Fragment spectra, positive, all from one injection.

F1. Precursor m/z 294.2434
**big peaks, 33-100%** 149.096 [C10H13O+],163.112 [C11H15O+],233.190 [C16H25O+],294.242 [C18H32NO2+ (precursor)]
**mid-size peaks, 8-33%** 135.080 [C9H11O+],157.049,177.127 [C12H17O+]
**small peaks, 0-8%** 121.065 [C8H9O+],203.091
Result: Ion formula C18H32NO2+; adduct and structure open. Eluted at 5.1 min.

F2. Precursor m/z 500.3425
**big peaks, 33-100%** 101.060 [C5H9O2+]
**mid-size peaks, 8-33%** 89.060 [C4H9O2+],115.076 [C6H11O2+],133.086 [C6H13O3+],173.117 [C9H17O3+]
**small peaks, 0-8%** 87.045 [C4H7O2+],117.055 [C5H9O3+],117.091 [C6H13O2+],175.096 [C8H15O4+],191.127 [C9H19O4+]
Result: Likely formula C23H46O10 ([M+NH4]+, ion C23H50NO10+). Eluted at 5.1 min.

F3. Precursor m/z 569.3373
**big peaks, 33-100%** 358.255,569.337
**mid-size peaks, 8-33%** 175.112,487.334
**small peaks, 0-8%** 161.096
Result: No annotation. Eluted at 5.1 min.

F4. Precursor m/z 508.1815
**big peaks, 33-100%** 149.023 [C8H5O3+],193.049 [C10H9O4+],237.075 [C12H13O5+]
**mid-size peaks, 8-33%** 89.060 [C4H9O2+],281.102 [C14H17O6+]
**small peaks, 0-8%** 473.144 [C24H25O10+]
Result: Likely formula C24H26O11 ([M+NH4]+, ion C24H30NO11+). Likely class: Carboxylic acids and derivatives. Eluted at 5.1 min.

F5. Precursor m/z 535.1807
**big peaks, 33-100%** 149.023 [C8H5O3+],193.049 [C10H9O4+],281.102 [C14H17O6+]
**mid-size peaks, 8-33%** 89.060 [C4H9O2+],237.075 [C12H13O5+]
**small peaks, 0-8%** 133.086 [C6H13O3+]
Result: Ion formula C26H31O12+; adduct and structure open. Likely class: Carboxylic acids and derivatives. Eluted at 5.1 min.

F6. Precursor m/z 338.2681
**big peaks, 33-100%** 106.087 [C4H12NO2+]
**mid-size peaks, 8-33%** 88.076 [C4H10NO+],233.190 [C16H25O+],338.268 [C20H36NO3+ (precursor)]
**small peaks, 0-8%** 149.096 [C10H13O+]
Result: Likely formula C20H35NO3 ([M+H]+, ion C20H36NO3+). Eluted at 5.2 min.
Ranked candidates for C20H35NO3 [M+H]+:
  2-[[bis(2-hydroxyethyl)amino]methyl]-4-nonylphenol, CCCCCCCCCc1ccc(O)c(CN(CCO)CCO)c1: 21%
  not listed: 79%

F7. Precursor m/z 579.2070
**big peaks, 33-100%** 89.060 [C4H9O2+],149.023 [C8H5O3+],193.049 [C10H9O4+]
**mid-size peaks, 8-33%** 237.075 [C12H13O5+],281.101 [C14H17O6+],473.144 [C24H25O10+]
**small peaks, 0-8%** 133.086 [C6H13O3+]
Result: Ion formula C28H35O13+; adduct and structure open. Eluted at 5.2 min.

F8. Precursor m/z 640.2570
**big peaks, 33-100%** 89.060 [C4H9O2+],133.086 [C6H13O3+],149.023 [C8H5O3+],193.049 [C10H9O4+],281.102 [C14H17O6+]
**mid-size peaks, 8-33%** 237.075 [C12H13O5+],473.144,517.170
**small peaks, 0-8%** 177.112 [C8H17O4+],325.128 [C16H21O7+]
Result: Likely formula C30H38O14 ([M+NH4]+, ion C30H42NO14+). Likely class: Benzene and substituted derivatives. Eluted at 5.2 min.

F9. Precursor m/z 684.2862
**big peaks, 33-100%** 89.060 [C4H9O2+],149.023 [C8H5O3+],193.049 [C10H9O4+]
**mid-size peaks, 8-33%** 133.086 [C6H13O3+],177.112 [C8H17O4+],237.075 [C12H13O5+],281.101 [C14H17O6+],325.128 [C16H21O7+],473.144
**small peaks, 0-8%** 561.195
Result: Likely formula C32H42O15 ([M+NH4]+, ion C32H46NO15+). Likely class: Benzene and substituted derivatives. Eluted at 5.2 min.
Ranked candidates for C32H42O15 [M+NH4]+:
  O=C(OCCOCCO)c1ccccc1C(=O)OCCOCCOC(=O)c1ccccc1C(=O)OCCOCCOCCOCCO (in silico): 16%
  not listed: 84%

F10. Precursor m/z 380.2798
**big peaks, 33-100%** 148.097 [C6H14NO3+]
**mid-size peaks, 8-33%** 87.045 [C4H7O2+],88.076 [C4H10NO+],149.096 [C10H13O+],233.190 [C16H25O+],380.280 [C22H38NO4+ (precursor)]
**small peaks, 0-8%** 163.112 [C11H15O+]
Result: Ion formula probably C22H38NO4+. Eluted at 5.2 min.

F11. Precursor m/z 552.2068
**big peaks, 33-100%** 149.023 [C8H5O3+],193.049 [C10H9O4+],237.075 [C12H13O5+],281.102 [C14H17O6+]
**mid-size peaks, 8-33%** 89.060 [C4H9O2+]
**small peaks, 0-8%** 133.086 [C6H13O3+],429.117,473.144 [C24H25O10+]
Result: Likely formula C26H30O12 ([M+NH4]+, ion C26H34NO12+). Likely class: Carboxylic acids and derivatives. Eluted at 5.2 min.

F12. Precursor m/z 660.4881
**big peaks, 33-100%** 75.045 [C3H7O2+],113.060 [C6H9O2+],115.076 [C6H11O2+],117.091 [C6H13O2+],133.086 [C6H13O3+],173.117 [C9H17O3+],191.128 [C9H19O4+]
**mid-size peaks, 8-33%** 87.045 [C4H7O2+],99.081 [C6H11O+],249.169 [C12H25O5+]
Result: Likely formula C32H66O12 ([M+NH4]+, ion C32H70NO12+). Eluted at 5.4 min.

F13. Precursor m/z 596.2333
**big peaks, 33-100%** 149.023 [C8H5O3+],281.102 [C14H17O6+],473.144
**mid-size peaks, 8-33%** 89.060 [C4H9O2+],193.050 [C10H9O4+],237.076 [C12H13O5+]
**small peaks, 0-8%** 133.086 [C6H13O3+],429.118,517.170 [C26H29O11+]
Result: Likely formula C28H34O13 ([M+NH4]+, ion C28H38NO13+). Eluted at 5.4 min.
Ranked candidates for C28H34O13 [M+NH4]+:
  O=C(OCCOCCO)c1ccccc1C(=O)OCCOCCOC(=O)c1ccccc1C(=O)OCCOCCO: 14%
  not listed: 86%

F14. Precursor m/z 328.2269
**big peaks, 33-100%** 96.045 [C5H6NO+]
**mid-size peaks, 8-33%** 149.096 [C10H13O+],163.112 [C11H15O+],233.190 [C16H25O+],328.227 [C21H30NO2+ (precursor)]
**small peaks, 0-8%** 163.039
Result: Likely formula C21H29NO2 ([M+H]+, ion C21H30NO2+). Eluted at 5.5 min.

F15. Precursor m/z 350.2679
**big peaks, 33-100%** 118.086 [C5H12NO2+],161.096 [C11H13O+],175.112 [C12H15O+],350.269 [C21H36NO3+ (precursor)]
**mid-size peaks, 8-33%** 87.045 [C4H7O2+],147.080 [C10H11O+],149.096 [C10H13O+],189.127 [C13H17O+],233.190 [C16H25O+],245.190 [C17H25O+]
Result: Ion formula probably C21H36NO3+. Eluted at 5.5 min.

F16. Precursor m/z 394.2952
**big peaks, 33-100%** 148.097 [C6H14NO3+]
**mid-size peaks, 8-33%** 87.045 [C4H7O2+],88.076 [C4H10NO+],149.096 [C10H13O+],247.205 [C17H27O+],394.295 [C23H40NO4+ (precursor)]
**small peaks, 0-8%** 163.112 [C11H15O+]
Result: Ion formula probably C23H40NO4+. Eluted at 5.6 min.

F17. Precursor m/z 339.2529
**big peaks, 33-100%** 139.112 [C9H15O+],151.112 [C10H15O+],183.138 [C11H19O2+]
**mid-size peaks, 8-33%** 121.101 [C9H13+],127.112 [C8H15O+],165.127 [C11H17O+],169.122 [C10H17O2+],221.153 [C14H21O2+],303.231 [C20H31O2+],321.242 [C20H33O3+]
Result: Ion formula C20H35O4+; adduct and structure open. Eluted at 5.6 min.

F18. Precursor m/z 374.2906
**big peaks, 33-100%** 139.112 [C9H15O+],151.112 [C10H15O+],169.122 [C10H17O2+],183.138 [C11H19O2+],321.242 [C20H33O3+],339.253 [C20H35O4+]
**mid-size peaks, 8-33%** 127.112 [C8H15O+],165.127 [C11H17O+],295.226 [C18H31O3+],303.231 [C20H31O2+]
Result: Likely formula C20H36O5 ([M+NH4]+, ion C20H40NO5+). Eluted at 5.6 min.

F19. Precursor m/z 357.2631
**big peaks, 33-100%** 139.112 [C9H15O+],151.112 [C10H15O+],169.122 [C10H17O2+],183.138 [C11H19O2+],321.242 [C20H33O3+],339.253 [C20H35O4+]
**mid-size peaks, 8-33%** 127.112 [C8H15O+],165.127 [C11H17O+],221.153,303.231 [C20H31O2+]
Result: Likely formula C20H36O5 ([M+H]+, ion C20H37O5+). Eluted at 5.6 min.
Ranked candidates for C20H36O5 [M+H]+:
  Lagochilin, CC1CCC2C(C)(CO)C(O)CCC2(C)C12CCC(CO)(CCO)O2: 9%
  CC(C)(O)C1CCC(C)(C2CCC(C3(C)CCC(C(C)(C)O)O3)O2)O1: 4%
  not listed: 87%

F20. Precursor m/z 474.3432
**big peaks, 33-100%** 167.107 [C10H15O2+],249.185 [C16H25O2+],403.284 [C25H39O4+],439.305 [C25H43O6+]
**mid-size peaks, 8-33%** 149.096 [C10H13O+],163.112 [C11H15O+],185.117 [C10H17O3+],385.273 [C25H37O3+],421.295 [C25H41O5+],457.315
Result: Likely formula C25H44O7 ([M+NH4]+, ion C25H48NO7+). Eluted at 5.6 min.

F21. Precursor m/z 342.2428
**big peaks, 33-100%** 110.060 [C6H8NO+]
**mid-size peaks, 8-33%** 149.096 [C10H13O+],163.112 [C11H15O+],233.190 [C16H25O+],342.241 [C22H32NO2+ (precursor)]
Result: Ion formula C22H32NO2+; adduct and structure open. Eluted at 5.6 min.

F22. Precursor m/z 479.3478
**big peaks, 33-100%** 290.247 [C19H32NO+]
**mid-size peaks, 8-33%** 161.096 [C11H13O+],175.112 [C12H15O+]
**small peaks, 0-8%** 147.080 [C10H11O+],189.127 [C13H17O+],245.190 [C17H25O+],434.289 [C25H40NO5+]
Result: Formula C27H46N2O5 ([M+H]+), rings plus double bonds: 6. No structure assigned. Eluted at 5.7 min.

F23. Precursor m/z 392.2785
**big peaks, 33-100%** 161.096 [C11H13O+],175.112 [C12H15O+],392.279 [C23H38NO4+ (precursor)]
**mid-size peaks, 8-33%** 105.070 [C8H9+],147.080 [C10H11O+],189.127 [C13H17O+],245.190 [C17H25O+]
**small peaks, 0-8%** 119.086 [C9H11+],147.117 [C11H15+],203.143 [C14H19O+]
Result: Formula only (level 4): ion C23H38NO4+; adduct uncertain. Eluted at 5.7 min.

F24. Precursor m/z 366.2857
**big peaks, 33-100%** 99.081 [C6H11O+],115.076 [C6H11O2+],157.122 [C9H17O2+]
**mid-size peaks, 8-33%** 81.070 [C6H9+],87.045 [C4H7O2+],101.096 [C6H13O+],117.091 [C6H13O2+],134.081,349.258 [C18H37O6+]
**small peaks, 0-8%** 175.133 [C9H19O3+]
Result: Likely formula C18H36O6 ([M+NH4]+, ion C18H40NO6+). Eluted at 5.8 min.
Ranked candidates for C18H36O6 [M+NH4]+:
  C=CCOCC(C)OCC(C)OCC(C)OCC(C)OCC(C)O: 17%
  CC1COC(C)COC(C)COC(C)COC(C)COC(C)CO1: 11%
  1,5,9,13,17,21-hexaoxacyclotetracosane, C1COCCCOCCCOCCCOCCCOCCCOC1: 7%
  C=CCOC(C)COC(C)COC(C)COC(C)COC(C)CO: 4%
  not listed: 61%

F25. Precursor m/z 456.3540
**big peaks, 33-100%** 131.107 [C7H15O2+]
**mid-size peaks, 8-33%** 117.091 [C6H13O2+],189.148 [C10H21O3+]
**small peaks, 0-8%** 175.133 [C9H19O3+],439.328 [C22H47O8+]
Result: Likely formula C22H46O8 ([M+NH4]+, ion C22H50NO8+). Likely class: Organooxygen compounds. Eluted at 5.9 min.

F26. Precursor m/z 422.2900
**big peaks, 33-100%** 87.045 [C4H7O2+],190.107 [C8H16NO4+]
**mid-size peaks, 8-33%** 130.086 [C6H12NO2+],163.112 [C11H15O+],233.190 [C16H25O+]
**small peaks, 0-8%** 135.080 [C9H11O+],149.096 [C10H13O+],177.127 [C12H17O+],422.290 [C24H40NO5+ (precursor)]
Result: Ion formula probably C24H40NO5+. Eluted at 5.9 min.

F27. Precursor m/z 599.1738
**big peaks, 33-100%** 365.121 [C16H22NaO8+],599.173 [C28H32NaO13+ (precursor)]
**mid-size peaks, 8-33%** 513.136 [C24H26NaO11+]
**small peaks, 0-8%** 87.045 [C4H7O2+],129.052 [C4H10NaO3+],161.096 [C11H13O+],193.049 [C10H9O4+],277.067,321.094 [C14H18NaO7+],407.132 [C18H24NaO9+]
Result: Likely formula C28H32O13 ([M+Na]+, ion C28H32NaO13+). Likely class: Carboxylic acids and derivatives. Eluted at 5.9 min.
Ranked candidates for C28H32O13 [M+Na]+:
  CC(=O)OCCOC(=O)c1ccccc1C(=O)OCCOCCOC(=O)c1ccccc1C(=O)OCCOCCO (in silico): 14%
  not listed: 86%

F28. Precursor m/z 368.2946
**big peaks, 33-100%** 136.112 [C9H14N+],233.190 [C16H25O+],368.294 [C25H38NO+ (precursor)]
**mid-size peaks, 8-33%** 91.055 [C7H7+],149.096 [C10H13O+],163.112 [C11H15O+]
**small peaks, 0-8%** 135.080 [C9H11O+],177.127 [C12H17O+]
Result: Likely formula C25H37NO ([M+H]+, ion C25H38NO+). Eluted at 6.0 min.

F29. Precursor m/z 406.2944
**big peaks, 33-100%** 161.096 [C11H13O+],175.112 [C12H15O+],406.295 [C24H40NO4+ (precursor)]
**mid-size peaks, 8-33%** 87.044 [C4H7O2+],105.070 [C8H9+],147.080 [C10H11O+],189.127 [C13H17O+],203.143 [C14H19O+],259.205 [C18H27O+],314.228
Result: Ion formula C24H40NO4+; adduct and structure open. Eluted at 6.0 min.

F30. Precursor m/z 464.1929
**big peaks, 33-100%** 149.023 [C8H5O3+],149.060 [C9H9O2+]
**mid-size peaks, 8-33%** 89.060 [C4H9O2+],105.034 [C7H5O+],193.086 [C11H13O3+]
Result: Likely formula C23H26O9 ([M+NH4]+, ion C23H30NO9+). Likely class: Benzene and substituted derivatives. Eluted at 6.0 min.
Ranked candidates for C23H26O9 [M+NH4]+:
  O=C(OCCOCCOC(=O)c1ccccc1C(=O)OCCOCCO)c1ccccc1 (in silico): 23%
  not listed: 77%

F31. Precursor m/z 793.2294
**big peaks, 33-100%** 193.049 [C10H9O4+],793.231 [C38H42NaO17+ (precursor)]
**mid-size peaks, 8-33%** 89.060 [C4H9O2+],149.023 [C8H5O3+]
**small peaks, 0-8%** 133.086 [C6H13O3+],281.102 [C14H17O6+],321.094 [C14H18NaO7+],365.120 [C16H22NaO8+],539.152 [C26H28NaO11+],557.160 [C35H25O7+]
Result: Likely formula C38H42O17 ([M+Na]+, ion C38H42NaO17+). Eluted at 6.0 min.

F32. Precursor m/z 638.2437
**big peaks, 33-100%** 87.045 [C4H7O2+],149.023 [C8H5O3+]
**mid-size peaks, 8-33%** 89.060 [C4H9O2+],131.070 [C6H11O3+],193.049 [C10H9O4+],281.102 [C14H17O6+],323.112 [C16H19O7+],473.143 [C24H25O10+]
**small peaks, 0-8%** 237.076 [C12H13O5+],279.086 [C14H15O6+]
Result: Likely formula C30H36O14 ([M+NH4]+, ion C30H40NO14+). Eluted at 6.0 min.
Ranked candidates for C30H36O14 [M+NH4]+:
  CC(=O)OCCOCCOC(=O)c1ccccc1C(=O)OCCOCCOC(=O)c1ccccc1C(=O)OCCOCCO (in silico): 15%
  not listed: 85%

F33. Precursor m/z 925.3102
**big peaks, 33-100%** 925.309 [C44H54NaO20+ (precursor)]
**mid-size peaks, 8-33%** 217.105 [C8H18NaO5+],365.120 [C16H22NaO8+],453.173 [C20H30NaO10+]
**small peaks, 0-8%** 129.052 [C4H10NaO3+],347.110 [C16H20NaO7+],435.162 [C20H28NaO9+],601.188 [C28H34NaO13+],671.228,689.244
Result: Likely formula C44H54O20 ([M+Na]+, ion C44H54NaO20+). Likely class: Benzene and substituted derivatives. Eluted at 6.0 min.
Ranked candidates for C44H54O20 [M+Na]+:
  O=C(OCCOCCO)c1ccccc1C(=O)OCCOCCOC(=O)c1ccccc1C(=O)OCCOCCOC(=O)c1ccccc1C(=O)OCCOCCOCCOCCO (in silico): 22%
  not listed: 78%

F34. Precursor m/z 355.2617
**big peaks, 33-100%** 137.046,219.174 [C15H23O+],355.263 [C24H35O2+ (precursor)]
**mid-size peaks, 8-33%** 87.045 [C4H7O2+],107.086 [C8H11+],145.101 [C11H13+],147.117 [C11H15+],159.117 [C12H15+],213.163 [C16H21+]
**small peaks, 0-8%** 119.086 [C9H11+]
Result: Likely formula C24H38O4 ([M+H-2H2O]+, ion C24H35O2+). Likely class: Steroids and steroid derivatives. Eluted at 6.0 min.
Ranked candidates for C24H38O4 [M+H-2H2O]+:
  Apocholic acid, CC(CCC(=O)O)C1CCC2=C3CCC4CC(O)CCC4(C)C3CC(O)C21C: 24%
  CC(CCC(=O)O)C1CCC2C3C(O)CC4CCC=CC4(C)C3CC(O)C12C: 12%
  not listed: 64%

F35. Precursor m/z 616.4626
**big peaks, 33-100%** 117.091 [C6H13O2+],175.133 [C9H19O3+]
**mid-size peaks, 8-33%** 99.081 [C6H11O+],115.076 [C6H11O2+],233.174 [C12H25O4+]
**small peaks, 0-8%** 101.096 [C6H13O+],157.122 [C9H17O2+],291.216 [C15H31O5+]
Result: [M+NH4]+ of C30H62O11: PPG (10), CC(O)COC(C)COC(C)COC(C)COC(C)COC(C)COC(C)COC(C)COC(C)COC(C)CO, or an isomer much like it. Likely class: Organooxygen compounds. Eluted at 6.1 min.
Ranked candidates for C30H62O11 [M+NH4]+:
  PPG (10), CC(O)COC(C)COC(C)COC(C)COC(C)COC(C)COC(C)COC(C)COC(C)COC(C)CO: 48%
  CC(O)COC(C)COC(C)COC(C)COC(C)COCC(C)OCC(C)OCC(C)OCC(C)OCC(C)O: 10%
  not listed: 42%

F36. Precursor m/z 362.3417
**big peaks, 33-100%** 130.159 [C8H20N+],233.190 [C16H25O+],362.341 [C24H44NO+ (precursor)]
**mid-size peaks, 8-33%** 149.096 [C10H13O+],163.111 [C11H15O+],177.127 [C12H17O+]
**small peaks, 0-8%** 121.065 [C8H9O+],135.080 [C9H11O+]
Result: Likely formula C24H43NO ([M+H]+, ion C24H44NO+). Eluted at 6.2 min.

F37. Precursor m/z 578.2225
**big peaks, 33-100%** 89.060 [C4H9O2+],133.086 [C6H13O3+],149.023 [C8H5O3+],193.049 [C10H9O4+],237.075 [C12H13O5+],281.102 [C14H17O6+],561.196 [C28H33O12+]
**mid-size peaks, 8-33%** 177.112 [C8H17O4+],263.091 [C14H15O5+],325.128 [C16H21O7+]
Result: Likely formula C28H32O12 ([M+NH4]+, ion C28H36NO12+). Likely class: Carboxylic acids and derivatives. Eluted at 6.2 min.
Ranked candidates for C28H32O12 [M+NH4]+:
  O=C1OCCOCCOCCOC(=O)c2ccccc2C(=O)OCCOCCOCCOC(=O)c2ccccc21: 30%
  O=C1OCCOCCOCCOCCOC(=O)c2ccccc2C(=O)OCCOCCOC(=O)c2ccccc21 (in silico): 3%
  not listed: 67%

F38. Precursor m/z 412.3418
**big peaks, 33-100%** 132.102 [C6H14NO2+],412.342 [C24H46NO4+ (precursor)]
**mid-size peaks, 8-33%** 81.070 [C6H9+],88.076 [C4H10NO+],95.086 [C7H11+],114.092 [C6H12NO+],307.263 [C20H35O2+]
**small peaks, 0-8%** 150.112 [C6H16NO3+]
Result: Ion formula C24H46NO4+; adduct and structure open. Likely class: Fatty Acyls. Eluted at 6.2 min.

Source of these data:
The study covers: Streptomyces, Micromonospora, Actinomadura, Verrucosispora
MS platform: Q Exactive
Preparation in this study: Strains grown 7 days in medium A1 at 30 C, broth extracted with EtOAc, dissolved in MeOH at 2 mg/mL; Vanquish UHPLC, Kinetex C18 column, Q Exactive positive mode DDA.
Sample: method: Q Exactive, C18, positive mode; extract: ethyl acetate; time: 7 days; material: bacterial culture crude extract; strain: PTE-005; medium: medium A1
Data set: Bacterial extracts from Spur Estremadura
